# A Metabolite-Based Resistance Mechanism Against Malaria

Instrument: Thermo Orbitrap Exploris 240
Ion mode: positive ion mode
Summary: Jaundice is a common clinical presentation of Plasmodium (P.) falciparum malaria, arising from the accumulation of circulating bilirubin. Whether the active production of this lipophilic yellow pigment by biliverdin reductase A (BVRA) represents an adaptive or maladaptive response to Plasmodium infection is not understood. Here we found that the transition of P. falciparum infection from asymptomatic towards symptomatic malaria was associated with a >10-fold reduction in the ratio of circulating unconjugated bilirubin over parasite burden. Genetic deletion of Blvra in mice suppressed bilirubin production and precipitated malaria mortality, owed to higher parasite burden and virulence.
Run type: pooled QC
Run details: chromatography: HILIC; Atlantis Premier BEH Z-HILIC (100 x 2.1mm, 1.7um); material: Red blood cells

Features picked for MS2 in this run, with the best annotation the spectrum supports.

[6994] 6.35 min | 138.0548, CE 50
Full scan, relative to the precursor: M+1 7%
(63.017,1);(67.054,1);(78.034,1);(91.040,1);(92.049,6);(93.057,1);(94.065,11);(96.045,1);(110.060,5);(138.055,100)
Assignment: Composition C7H8NO2+; not identified further. Class: Pyridines and derivatives.
Peak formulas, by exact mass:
- 138.055: precursor
- 110.060: C6H8NO+ (loss of CO)
- 96.045: C5H6NO+ (loss of C2H2O)
- 94.065: C6H8N+ (loss of CO2)
- 92.049: C6H6N+ (loss of CH2O2)
- 78.034: C5H4N+ (loss of C2H4O2)
- 67.054: C5H7+ (loss of C2HNO2)

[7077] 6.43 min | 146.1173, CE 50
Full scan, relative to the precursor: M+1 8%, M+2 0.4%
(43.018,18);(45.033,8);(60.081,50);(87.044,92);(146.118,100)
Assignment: Composition C7H16NO2+; not identified further.
Peak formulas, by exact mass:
- 146.118: precursor
- 87.044: C4H7O2+ (loss of C3H9N)
- 60.081: C3H10N+ (loss of C4H6O2)
- 45.033: C2H5O+ (loss of C5H11NO)
- 43.018: C2H3O+ (loss of C5H13NO)

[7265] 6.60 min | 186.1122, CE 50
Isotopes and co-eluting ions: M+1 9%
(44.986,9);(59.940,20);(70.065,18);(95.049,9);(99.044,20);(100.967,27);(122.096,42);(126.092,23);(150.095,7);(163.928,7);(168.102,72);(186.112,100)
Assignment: Likely formula C9H15NO3 ([M+H]+, ion C9H16NO3+).
Chance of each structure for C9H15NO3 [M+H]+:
- CC1(O)CN2CCCC2C1C(=O)O: 0.23
- Otonecine, CN1CC=C(CO)C(=O)C(O)CC1: 0.04
- something else: 0.73
Peak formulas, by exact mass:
- 186.112: precursor
- 168.102: C9H14NO2+ (loss of H2O)
- 126.092: C7H12NO+ (loss of C2H4O2)
- 122.096: C8H12N+ (loss of CH2O2 + H2O)
- 99.044: C5H7O2+ (loss of C4H9NO)
- 95.049: C6H7O+ (loss of C3H9NO2)
- 70.065: C4H8N+ (loss of C5H8O3)

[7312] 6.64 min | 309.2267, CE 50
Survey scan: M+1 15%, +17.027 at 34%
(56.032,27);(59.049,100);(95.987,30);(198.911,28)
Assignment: Composition C15H33O6+; not identified further.
Chance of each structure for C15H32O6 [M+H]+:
- PPG (5), CC(O)COC(C)COC(C)COC(C)COC(C)CO: 0.42
- something else: 0.58
Peak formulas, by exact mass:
- 59.049: C3H7O+

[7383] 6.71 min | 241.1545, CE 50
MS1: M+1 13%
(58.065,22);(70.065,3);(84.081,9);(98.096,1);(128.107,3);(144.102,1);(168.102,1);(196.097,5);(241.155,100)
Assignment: Composition C12H21N2O3+; not identified further.
Chance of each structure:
- N,N-dimethyl-prolyl-proline, C[N+]1(C)CCCC1C(=O)N1CCCC1C(=O)O as [M]+: 0.30
- CN(C)CCC=CC(=O)N1CCCC1C(=O)O as [M+H]+ (in silico): 0.03
- something else: 0.67
Peak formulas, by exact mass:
- 241.155: precursor
- 196.097: C10H14NO3+ (loss of C2H7N)
- 144.102: C7H14NO2+ (loss of C5H7NO)
- 128.107: C7H14NO+ (loss of C5H7NO2)
- 98.096: C6H12N+ (loss of C6H9NO3)
- 84.081: C5H10N+ (loss of C7H11NO3)
- 70.065: C4H8N+ (loss of C8H13NO3)
- 58.065: C3H8N+ (loss of C9H13NO3)

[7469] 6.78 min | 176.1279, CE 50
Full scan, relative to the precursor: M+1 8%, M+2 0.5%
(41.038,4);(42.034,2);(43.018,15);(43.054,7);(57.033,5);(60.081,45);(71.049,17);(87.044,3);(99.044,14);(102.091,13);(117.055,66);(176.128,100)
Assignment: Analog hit: Carnitine | C[N+](C)(C)CC(O)CC(=O)[O-] | [M+H]+ | delta +14.0157 | +CH2. That gives C8H17NO3 ([M+H]+). Reads as one more CH2 (methylated form or homolog).
Peak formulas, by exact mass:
- 176.128: precursor
- 117.055: C5H9O3+ (loss of C3H9N)
- 102.091: C5H12NO+ (loss of C3H6O2)
- 99.044: C5H7O2+ (loss of C3H11NO)
- 71.049: C4H7O+ (loss of C4H11NO2)
- 60.081: C3H10N+ (loss of C5H8O3)
- 57.033: C3H5O+ (loss of C5H13NO2)
- 43.054: C3H7+ (loss of C5H11NO3)
- 43.018: C2H3O+ (loss of C6H15NO2)
- 41.038: C3H5+ (loss of C5H13NO3)

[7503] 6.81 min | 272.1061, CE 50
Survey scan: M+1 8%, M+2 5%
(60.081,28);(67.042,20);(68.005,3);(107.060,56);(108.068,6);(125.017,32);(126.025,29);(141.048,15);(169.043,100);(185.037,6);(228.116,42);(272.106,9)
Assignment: Composition C11H18N3O3S+; not identified further.
Peak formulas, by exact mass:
- 272.106: precursor
- 228.116: C10H18N3OS+ (loss of CO2)
- 185.037: C7H9N2O2S+ (loss of C4H9NO)
- 169.043: C7H9N2OS+ (loss of C4H9NO2)
- 141.048: C6H9N2S+ (loss of C5H9NO3)
- 126.025: C5H6N2S+•
- 125.017: C5H5N2S+ (loss of C6H13NO3)
- 107.060: C6H7N2+ (loss of C5H11NO3S)
- 60.081: C3H10N+

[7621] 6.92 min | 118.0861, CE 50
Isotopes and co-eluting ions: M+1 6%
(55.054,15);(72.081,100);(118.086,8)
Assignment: Composition C5H12NO2+; not identified further. Class: Carboxylic acids and derivatives.
Peak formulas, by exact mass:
- 118.086: precursor
- 72.081: C4H10N+ (loss of CH2O2)
- 55.054: C4H7+ (loss of CH5NO2)

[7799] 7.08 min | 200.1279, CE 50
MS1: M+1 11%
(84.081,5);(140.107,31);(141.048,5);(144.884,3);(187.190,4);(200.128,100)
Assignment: Composition C10H18NO3+; not identified further.
Peak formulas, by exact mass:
- 200.128: precursor
- 140.107: C8H14NO+ (loss of C2H4O2)
- 84.081: C5H10N+ (loss of C5H8O3)

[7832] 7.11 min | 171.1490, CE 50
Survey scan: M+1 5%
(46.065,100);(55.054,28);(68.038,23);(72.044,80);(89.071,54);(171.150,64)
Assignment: Likely formula C9H18N2O ([M+H]+, ion C9H19N2O+).
Chance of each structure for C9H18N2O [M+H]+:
- 3-Cyclohexyl-1,1-dimethylurea, CN(C)C(=O)NC1CCCCC1: 0.31
- something else: 0.69
Peak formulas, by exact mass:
- 171.150: precursor
- 89.071: C3H9N2O+ (loss of C6H10)
- 72.044: C3H6NO+ (loss of C6H13N)
- 55.054: C4H7+ (loss of C5H12N2O)
- 46.065: C2H8N+ (loss of C7H11NO)

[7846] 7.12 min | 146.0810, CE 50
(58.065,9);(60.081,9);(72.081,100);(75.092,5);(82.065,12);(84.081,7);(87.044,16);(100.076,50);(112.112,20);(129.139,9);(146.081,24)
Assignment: Likely formula C6H11NO3 ([M+H]+, ion C6H12NO3+).
Peak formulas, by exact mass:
- 146.081: precursor
- 100.076: C5H10NO+ (loss of CH2O2)
- 87.044: C4H7O2+ (loss of C2H5NO)
- 84.081: C5H10N+ (loss of CH2O3)
- 82.065: C5H8N+ (loss of CH2O2 + H2O)
- 72.081: C4H10N+ (loss of C2H2O3)
- 60.081: C3H10N+ (loss of C3H2O3)
- 58.065: C3H8N+ (loss of C3H4O3)

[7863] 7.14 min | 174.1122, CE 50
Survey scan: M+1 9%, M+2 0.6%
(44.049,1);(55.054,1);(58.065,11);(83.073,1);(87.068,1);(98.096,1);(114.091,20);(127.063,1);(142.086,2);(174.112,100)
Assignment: Composition C8H16NO3+; not identified further.
Chance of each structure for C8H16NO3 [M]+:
- COC(=O)C1CC(O)C[N+]1(C)C (in silico): 0.12
- COC(=O)C1C(O)CC[N+]1(C)C (in silico): 0.07
- something else: 0.81
Peak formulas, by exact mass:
- 174.112: precursor
- 142.086: C7H12NO2+ (loss of CH4O)
- 114.091: C6H12NO+ (loss of C2H4O2)
- 98.096: C6H12N+ (loss of C2H4O3)
- 58.065: C3H8N+ (loss of C5H8O3)
- 44.049: C2H6N+ (loss of C6H10O3)

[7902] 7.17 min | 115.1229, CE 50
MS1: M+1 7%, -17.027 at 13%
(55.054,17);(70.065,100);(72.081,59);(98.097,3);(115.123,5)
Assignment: Likely formula C6H14N2 ([M+H]+, ion C6H15N2+).
Peak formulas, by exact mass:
- 115.123: precursor
- 72.081: C4H10N+ (loss of C2H5N)
- 70.065: C4H8N+ (loss of C2H7N)
- 55.054: C4H7+ (loss of C2H8N2)

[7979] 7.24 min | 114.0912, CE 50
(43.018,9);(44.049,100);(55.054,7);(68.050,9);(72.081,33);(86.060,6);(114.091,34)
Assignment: Composition C6H12NO+; not identified further.
Peak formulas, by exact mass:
- 114.091: precursor
- 86.060: C4H8NO+ (loss of C2H4)
- 72.081: C4H10N+ (loss of C2H2O)
- 68.050: C4H6N+ (loss of C2H6O)
- 55.054: C4H7+ (loss of C2H5NO)
- 44.049: C2H6N+ (loss of C4H6O)
- 43.018: C2H3O+ (loss of C4H9N)

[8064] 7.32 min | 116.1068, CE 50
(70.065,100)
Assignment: Composition C6H14NO+; not identified further.
Peak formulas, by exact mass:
- 70.065: C4H8N+ (loss of C2H6O)

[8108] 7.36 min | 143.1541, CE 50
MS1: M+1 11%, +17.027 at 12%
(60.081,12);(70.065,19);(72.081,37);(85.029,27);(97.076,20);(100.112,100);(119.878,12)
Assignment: Composition C8H19N2+; not identified further.
Peak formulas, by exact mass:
- 100.112: C6H14N+ (loss of C2H5N)
- 72.081: C4H10N+ (loss of C4H9N)
- 70.065: C4H8N+ (loss of C4H11N)
- 60.081: C3H10N+ (loss of C5H9N)

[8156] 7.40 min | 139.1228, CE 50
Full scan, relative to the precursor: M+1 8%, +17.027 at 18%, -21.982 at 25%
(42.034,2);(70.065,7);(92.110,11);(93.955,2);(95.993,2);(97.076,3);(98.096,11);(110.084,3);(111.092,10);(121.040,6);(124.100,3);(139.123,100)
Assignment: Composition C8H15N2+; not identified further.
Peak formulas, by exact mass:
- 139.123: precursor
- 111.092: C6H11N2+ (loss of C2H4)
- 98.096: C6H12N+ (loss of C2H3N)
- 97.076: C5H9N2+ (loss of C3H6)
- 70.065: C4H8N+ (loss of C4H7N)
- 42.034: C2H4N+ (loss of C6H11N)

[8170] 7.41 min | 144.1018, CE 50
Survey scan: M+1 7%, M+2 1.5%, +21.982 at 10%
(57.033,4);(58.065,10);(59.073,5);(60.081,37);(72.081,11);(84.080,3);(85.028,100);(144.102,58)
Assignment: Composition C7H14NO2+; not identified further.
Peak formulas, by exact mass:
- 144.102: precursor
- 85.028: C4H5O2+ (loss of C3H9N)
- 72.081: C4H10N+ (loss of C3H4O2)
- 60.081: C3H10N+ (loss of C4H4O2)
- 58.065: C3H8N+ (loss of C4H6O2)

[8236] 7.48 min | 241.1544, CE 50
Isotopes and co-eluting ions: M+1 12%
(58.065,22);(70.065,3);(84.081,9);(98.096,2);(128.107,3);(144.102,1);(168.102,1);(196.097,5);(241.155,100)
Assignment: Composition C12H21N2O3+; not identified further.
Chance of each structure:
- N,N-dimethyl-prolyl-proline, C[N+]1(C)CCCC1C(=O)N1CCCC1C(=O)O as [M]+: 0.30
- CN(C)CCC=CC(=O)N1CCCC1C(=O)O as [M+H]+ (in silico): 0.03
- something else: 0.67
Peak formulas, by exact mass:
- 241.155: precursor
- 196.097: C10H14NO3+ (loss of C2H7N)
- 168.102: C9H14NO2+ (loss of C3H7NO)
- 144.102: C7H14NO2+ (loss of C5H7NO)
- 128.107: C7H14NO+ (loss of C5H7NO2)
- 98.096: C6H12N+ (loss of C6H9NO3)
- 84.081: C5H10N+ (loss of C7H11NO3)
- 70.065: C4H8N+ (loss of C8H13NO3)
- 58.065: C3H8N+ (loss of C9H13NO3)

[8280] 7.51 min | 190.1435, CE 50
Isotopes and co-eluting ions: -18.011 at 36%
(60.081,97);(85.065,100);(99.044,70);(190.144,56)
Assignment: Composition C9H20NO3+; not identified further.
Peak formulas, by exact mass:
- 190.144: precursor
- 99.044: C5H7O2+ (loss of C4H13NO)
- 85.065: C5H9O+ (loss of C4H11NO2)
- 60.081: C3H10N+ (loss of C6H10O3)
